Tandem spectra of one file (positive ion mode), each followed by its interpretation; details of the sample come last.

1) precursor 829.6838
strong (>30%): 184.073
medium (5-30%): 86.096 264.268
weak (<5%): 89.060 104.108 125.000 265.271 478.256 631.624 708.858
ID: No confident match or formula. tR 12.6 min.

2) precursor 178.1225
strong (>30%): 119.049 [C8H7O+ (loss of C3H9N)] 178.122 [C11H16NO+ precursor]
medium (5-30%): 91.054 [C7H7+ (loss of C4H9NO)] 120.052 138.993
weak (<5%): 88.022 92.058 121.065 150.054
ID: Composition C11H16NO+; not identified further. tR 12.6 min.

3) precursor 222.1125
strong (>30%): 119.049 [C8H7O+ (loss of C4H9NO2)] 178.122 [C11H16NO+ (loss of CO2)] 222.112 [C12H16NO3+ precursor]
medium (5-30%): 91.054 [C7H7+ (loss of C5H9NO3)] 135.044 [C8H7O2+ (loss of C4H9NO)] 163.039 [C9H7O3+ (loss of C3H9N)] 179.126
weak (<5%): 120.052 164.107 [C10H14NO+ (loss of C2H2O2)] 204.138
ID: Composition C12H16NO3+; not identified further. tR 12.8 min.

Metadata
Sample origin: Homo sapiens
MS platform: Q Exactive
Study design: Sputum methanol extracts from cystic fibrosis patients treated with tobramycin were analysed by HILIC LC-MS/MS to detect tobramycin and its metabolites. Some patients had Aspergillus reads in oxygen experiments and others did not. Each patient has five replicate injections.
Sample: treatment: tobramycin; material: sputum; extract: methanol, then water/methanol 4:1; clinical group: cystic fibrosis; method: HILIC positive DDA Q Exactive
Title: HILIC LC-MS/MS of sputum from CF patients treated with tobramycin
Keywords: Cystic fibrosis, HILIC, Sputum
